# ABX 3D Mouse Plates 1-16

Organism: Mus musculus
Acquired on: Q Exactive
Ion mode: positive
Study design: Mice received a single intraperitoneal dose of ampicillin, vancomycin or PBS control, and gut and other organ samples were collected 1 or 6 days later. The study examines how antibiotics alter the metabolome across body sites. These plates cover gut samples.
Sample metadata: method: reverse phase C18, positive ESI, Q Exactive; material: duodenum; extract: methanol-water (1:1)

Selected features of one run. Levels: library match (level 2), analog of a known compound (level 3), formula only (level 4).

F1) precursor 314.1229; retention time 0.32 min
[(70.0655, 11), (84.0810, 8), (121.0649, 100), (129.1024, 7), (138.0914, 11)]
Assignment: Likely formula C14H19NO7 ([M+H]+, ion C14H20NO7+). Class: Organooxygen compounds. Confidence 0.98.
Fragment ions: m/z 70.0655 C4H8N+ | m/z 84.0810 C5H10N+ | m/z 121.0649 C8H9O+ | m/z 138.0914 C8H12NO+
Possible structures for C14H19NO7 [M+H]+ (probability): 0.29 Tyramine glucuronide, NCCc1ccc(OC2OC(C(=O)O)C(O)C(O)C2O)cc1 | 0.71 none of these

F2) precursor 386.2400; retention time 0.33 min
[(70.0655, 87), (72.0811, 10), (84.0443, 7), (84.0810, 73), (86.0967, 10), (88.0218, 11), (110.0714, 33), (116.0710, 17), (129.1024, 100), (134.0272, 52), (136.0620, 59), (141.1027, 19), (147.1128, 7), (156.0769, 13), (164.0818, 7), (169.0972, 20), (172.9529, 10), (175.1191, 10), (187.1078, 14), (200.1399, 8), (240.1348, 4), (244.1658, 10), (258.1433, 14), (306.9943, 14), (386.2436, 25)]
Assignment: Likely formula C17H31N5O5 ([M+H]+, ion C17H32N5O5+). Confidence 0.93.
Fragment ions: m/z 70.0655 C4H8N+ | m/z 72.0811 C4H10N+ | m/z 84.0443 C4H6NO+ | m/z 84.0810 C5H10N+ | m/z 86.0967 C5H12N+ | m/z 110.0714 C5H8N3+ | m/z 116.0710 C5H10NO2+ | m/z 129.1024 C6H13N2O+ | m/z 136.0620 C5H6N5+ | m/z 141.1027 C7H13N2O+ | m/z 147.1128 C6H15N2O2+ | m/z 156.0769 C6H10N3O2+ | m/z 164.0818 C8H10N3O+ | m/z 169.0972 C8H13N2O2+ | m/z 175.1191 C6H15N4O2+ | m/z 187.1078 C8H15N2O3+ | m/z 200.1399 C9H18N3O2+ | m/z 240.1348 C11H18N3O3+ | m/z 244.1658 C11H22N3O3+ | m/z 386.2436 C17H32N5O5+ (precursor)
Possible structures for C17H31N5O5 [M+H]+ (probability): 0.15 CC(NC(=O)C(C)NC(=O)C1CCCN1C(=O)C(N)CCCCN)C(=O)O (in silico) | 0.85 none of these

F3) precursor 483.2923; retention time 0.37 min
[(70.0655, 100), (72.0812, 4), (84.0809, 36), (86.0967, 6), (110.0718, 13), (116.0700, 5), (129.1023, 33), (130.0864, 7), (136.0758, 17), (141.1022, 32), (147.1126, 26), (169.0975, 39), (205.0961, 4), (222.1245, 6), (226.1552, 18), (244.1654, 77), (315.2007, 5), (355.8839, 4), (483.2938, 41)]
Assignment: Likely formula C22H38N6O6 ([M+H]+, ion C22H39N6O6+). Confidence 0.97.
Fragment ions: m/z 70.0655 C4H8N+ | m/z 72.0812 C4H10N+ | m/z 84.0809 C5H10N+ | m/z 86.0967 C5H12N+ | m/z 110.0718 C5H8N3+ | m/z 116.0700 C5H10NO2+ | m/z 129.1023 C6H13N2O+ | m/z 130.0864 C6H12NO2+ | m/z 136.0758 C8H10NO+ | m/z 141.1022 C7H13N2O+ | m/z 147.1126 C6H15N2O2+ | m/z 169.0975 C8H13N2O2+ | m/z 222.1245 C11H16N3O2+ | m/z 226.1552 C11H20N3O2+ | m/z 244.1654 C11H22N3O3+ | m/z 483.2938 C22H39N6O6+ (precursor)
Possible structures for C22H38N6O6 [M+H]+ (probability): 0.22 CC(N)C(=O)N1CCCC1C(=O)NC(C)C(=O)N1CCCC1C(=O)NC(CCCCN)C(=O)O (in silico) | 0.78 none of these

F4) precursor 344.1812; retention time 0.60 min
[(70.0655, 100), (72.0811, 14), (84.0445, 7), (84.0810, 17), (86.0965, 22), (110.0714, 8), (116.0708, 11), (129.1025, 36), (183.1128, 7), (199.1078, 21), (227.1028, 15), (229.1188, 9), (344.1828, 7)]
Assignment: Likely formula C15H25N3O6 ([M+H]+, ion C15H26N3O6+). Confidence 0.98.
Fragment ions: m/z 70.0655 C4H8N+ | m/z 72.0811 C4H10N+ | m/z 84.0445 C4H6NO+ | m/z 84.0810 C5H10N+ | m/z 86.0965 C5H12N+ | m/z 110.0714 C5H8N3+ | m/z 116.0708 C5H10NO2+ | m/z 129.1025 C6H13N2O+ | m/z 183.1128 C9H15N2O2+ | m/z 199.1078 C9H15N2O3+ | m/z 227.1028 C10H15N2O4+ | m/z 229.1188 C10H17N2O4+ | m/z 344.1828 C15H26N3O6+ (precursor)

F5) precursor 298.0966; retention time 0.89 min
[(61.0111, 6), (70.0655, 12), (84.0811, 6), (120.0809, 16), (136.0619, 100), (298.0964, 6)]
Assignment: [M+H]+ of C11H15N5O3S. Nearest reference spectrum 5'-methylthioadenosine, CSCC1OC(n2cnc3c(N)ncnc32)C(O)C1O; the fit is partial, so an isomer is as likely.
Fragment ions: m/z 61.0111 C2H5S+ | m/z 136.0619 C5H6N5+ | m/z 298.0964 C11H16N5O3S+ (precursor)

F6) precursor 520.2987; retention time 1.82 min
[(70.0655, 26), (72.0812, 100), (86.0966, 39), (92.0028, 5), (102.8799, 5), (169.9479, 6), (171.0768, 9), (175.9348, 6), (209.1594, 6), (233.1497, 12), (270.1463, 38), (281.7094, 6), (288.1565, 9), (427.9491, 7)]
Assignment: Likely formula C22H41N5O9 ([M+H]+, ion C22H42N5O9+). Confidence 0.92.
Fragment ions: m/z 70.0655 C4H8N+ | m/z 72.0812 C4H10N+ | m/z 86.0966 C5H12N+ | m/z 171.0768 C7H11N2O3+ | m/z 233.1497 C10H21N2O4+ | m/z 288.1565 C12H22N3O5+
Possible structures for C22H41N5O9 [M+H]+ (probability): 0.52 Seryl-Threonyl-Valyl-Leucyl-Threonine, CC(C)CC(NC(=O)C(NC(=O)C(NC(=O)C(N)CO)C(C)O)C(C)C)C(=O)NC(C(=O)O)C(C)O | 0.48 none of these

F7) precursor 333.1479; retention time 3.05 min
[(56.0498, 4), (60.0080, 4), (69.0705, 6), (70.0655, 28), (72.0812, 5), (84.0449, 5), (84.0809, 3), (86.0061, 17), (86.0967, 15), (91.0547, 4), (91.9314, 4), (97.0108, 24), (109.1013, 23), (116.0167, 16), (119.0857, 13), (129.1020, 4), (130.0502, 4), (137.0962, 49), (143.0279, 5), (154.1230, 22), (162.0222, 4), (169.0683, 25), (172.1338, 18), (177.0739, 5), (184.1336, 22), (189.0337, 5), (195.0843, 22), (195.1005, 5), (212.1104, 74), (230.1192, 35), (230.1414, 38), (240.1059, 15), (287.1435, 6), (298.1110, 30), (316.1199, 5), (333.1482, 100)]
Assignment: Likely formula C14H24N2O5S ([M+H]+, ion C14H25N2O5S+). Class: Carboxylic acids and derivatives. Confidence 0.88.
Fragment ions: m/z 56.0498 C3H6N+ | m/z 60.0080 CH2NO2+ | m/z 69.0705 C5H9+ | m/z 70.0655 C4H8N+ | m/z 72.0812 C4H10N+ | m/z 84.0449 C4H6NO+ | m/z 84.0809 C5H10N+ | m/z 86.0061 C3H4NS+ | m/z 86.0967 C5H12N+ | m/z 91.0547 C7H7+ | m/z 97.0108 C5H5S+ | m/z 109.1013 C8H13+ | m/z 116.0167 C4H6NOS+ | m/z 119.0857 C9H11+ | m/z 129.1020 C6H13N2O+ | m/z 130.0502 C5H8NO3+ | m/z 137.0962 C9H13O+ | m/z 143.0279 C5H7N2OS+ | m/z 154.1230 C9H16NO+ | m/z 162.0222 C5H8NO3S+ | m/z 169.0683 C9H13OS+ | m/z 172.1338 C9H18NO2+ | m/z 177.0739 C11H13S+ | m/z 184.1336 C10H18NO2+ | m/z 189.0337 C6H9N2O3S+ | m/z 195.0843 C11H15OS+ | m/z 212.1104 C11H18NOS+ | m/z 230.1414 C14H18N2O+• | m/z 240.1059 C12H18NO2S+ (loss of C2H7NO3) | m/z 287.1435 C13H23N2O3S+ (loss of CH2O2) | m/z 298.1110 C14H20NO4S+ (loss of H2O + NH3) | m/z 333.1482 C14H25N2O5S+ (precursor)
Possible structures for C14H24N2O5S [M+H]+ (probability): 0.17 O=C(O)CCCCCCCC1NC(C(=O)NCC(=O)O)CS1 (in silico) | 0.83 none of these

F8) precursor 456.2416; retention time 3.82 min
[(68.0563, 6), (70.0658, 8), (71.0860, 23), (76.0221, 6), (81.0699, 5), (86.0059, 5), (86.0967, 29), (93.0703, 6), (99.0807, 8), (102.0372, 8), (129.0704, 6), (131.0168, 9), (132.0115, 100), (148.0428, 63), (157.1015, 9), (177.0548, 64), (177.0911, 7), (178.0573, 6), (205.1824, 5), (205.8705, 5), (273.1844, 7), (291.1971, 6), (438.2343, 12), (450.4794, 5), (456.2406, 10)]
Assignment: Composition C23H38NO6S+; not identified further. This ion alone may not settle the call. Confidence 0.94.
Fragment ions: m/z 70.0658 C4H8N+ | m/z 71.0860 C5H11+ | m/z 76.0221 C2H6NS+ | m/z 81.0699 C6H9+ | m/z 86.0059 C3H4NS+ | m/z 86.0967 C5H12N+ | m/z 93.0703 C7H9+ | m/z 99.0807 C6H11O+ | m/z 102.0372 C4H8NS+ | m/z 129.0704 C10H9+ | m/z 131.0168 C5H7O2S+ | m/z 132.0115 C4H6NO2S+ | m/z 148.0428 C5H10NO2S+ | m/z 157.1015 C12H13+ | m/z 177.0548 C10H9O3+ | m/z 177.0911 C11H13O2+ | m/z 273.1844 C18H25O2+ | m/z 291.1971 C18H27O3+ | m/z 456.2406 C23H38NO6S+ (precursor)

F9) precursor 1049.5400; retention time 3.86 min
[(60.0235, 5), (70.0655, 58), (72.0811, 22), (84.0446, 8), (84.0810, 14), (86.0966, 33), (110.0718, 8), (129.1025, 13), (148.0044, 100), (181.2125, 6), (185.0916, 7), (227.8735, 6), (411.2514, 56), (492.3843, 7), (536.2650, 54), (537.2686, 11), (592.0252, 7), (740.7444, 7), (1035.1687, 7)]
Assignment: Composition C52H86N2NaO14S2+; not identified further. Confidence 0.91.
Fragment ions: m/z 70.0655 C4H8N+ | m/z 72.0811 C4H10N+ | m/z 84.0446 C4H6NO+ | m/z 84.0810 C5H10N+ | m/z 86.0966 C5H12N+ | m/z 129.1025 C6H13N2O+ | m/z 148.0044 C2H7NNaO3S+ | m/z 185.0916 C8H13N2O3+

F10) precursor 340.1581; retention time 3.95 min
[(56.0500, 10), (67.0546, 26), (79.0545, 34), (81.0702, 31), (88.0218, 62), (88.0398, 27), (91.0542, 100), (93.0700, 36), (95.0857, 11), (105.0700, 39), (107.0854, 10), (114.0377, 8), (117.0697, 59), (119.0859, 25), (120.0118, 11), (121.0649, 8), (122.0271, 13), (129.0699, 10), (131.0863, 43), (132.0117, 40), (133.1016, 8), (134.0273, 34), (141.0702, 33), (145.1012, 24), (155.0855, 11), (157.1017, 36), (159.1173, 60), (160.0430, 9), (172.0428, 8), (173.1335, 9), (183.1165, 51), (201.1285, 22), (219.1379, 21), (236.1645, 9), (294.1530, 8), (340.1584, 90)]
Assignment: Composition C17H26NO4S+; not identified further. Confidence 0.91.
Fragment ions: m/z 56.0500 C3H6N+ | m/z 67.0546 C5H7+ | m/z 79.0545 C6H7+ | m/z 81.0702 C6H9+ | m/z 88.0218 C3H6NS+ | m/z 88.0398 C3H6NO2+ | m/z 91.0542 C7H7+ | m/z 93.0700 C7H9+ | m/z 95.0857 C7H11+ | m/z 105.0700 C8H9+ | m/z 107.0854 C8H11+ | m/z 114.0377 C5H8NS+ | m/z 117.0697 C9H9+ | m/z 119.0859 C9H11+ | m/z 120.0118 C3H6NO2S+ | m/z 121.0649 C8H9O+ | m/z 122.0271 C3H8NO2S+ | m/z 129.0699 C10H9+ | m/z 131.0863 C10H11+ | m/z 132.0117 C4H6NO2S+ | m/z 133.1016 C10H13+ | m/z 134.0273 C4H8NO2S+ | m/z 141.0702 C11H9+ | m/z 145.1012 C11H13+ | m/z 155.0855 C12H11+ | m/z 157.1017 C12H13+ | m/z 159.1173 C12H15+ | m/z 160.0430 C6H10NO2S+ | m/z 172.0428 C7H10NO2S+ | m/z 173.1335 C13H17+ | m/z 183.1165 C14H15+ | m/z 201.1285 C14H17O+ | m/z 219.1379 C14H19O2+ | m/z 236.1645 C14H22NO2+ | m/z 294.1530 C16H24NO2S+ (loss of CH2O2) | m/z 340.1584 C17H26NO4S+ (precursor)

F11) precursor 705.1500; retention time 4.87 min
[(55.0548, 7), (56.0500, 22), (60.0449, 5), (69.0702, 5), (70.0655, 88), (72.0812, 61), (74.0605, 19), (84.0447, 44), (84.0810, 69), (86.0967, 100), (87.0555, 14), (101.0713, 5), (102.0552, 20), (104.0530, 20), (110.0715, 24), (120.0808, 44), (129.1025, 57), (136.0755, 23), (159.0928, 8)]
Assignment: Formula C27H30F2N4O14S ([M+H]+), rings plus double bonds: 14. No structure assigned.
Fragment ions: m/z 55.0548 C4H7+ | m/z 56.0500 C3H6N+ | m/z 60.0449 C2H6NO+ | m/z 69.0702 C5H9+ | m/z 70.0655 C4H8N+ | m/z 72.0812 C4H10N+ | m/z 74.0605 C3H8NO+ | m/z 84.0447 C4H6NO+ | m/z 84.0810 C5H10N+ | m/z 86.0967 C5H12N+ | m/z 87.0555 C3H7N2O+ | m/z 101.0713 C4H9N2O+ | m/z 102.0552 C4H8NO2+ | m/z 104.0530 C4H10NS+ | m/z 110.0715 C5H8N3+ | m/z 120.0808 C8H10N+ | m/z 129.1025 C6H13N2O+ | m/z 136.0755 C8H10NO+

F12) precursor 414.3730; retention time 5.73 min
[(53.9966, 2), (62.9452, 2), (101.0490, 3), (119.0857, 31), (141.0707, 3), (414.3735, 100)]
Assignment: Composition C28H48NO+; not identified further. Confidence 0.98.
Fragment ions: m/z 53.9966 C2NO+ | m/z 119.0857 C9H11+ | m/z 141.0707 C11H9+ | m/z 414.3735 C28H48NO+ (precursor)
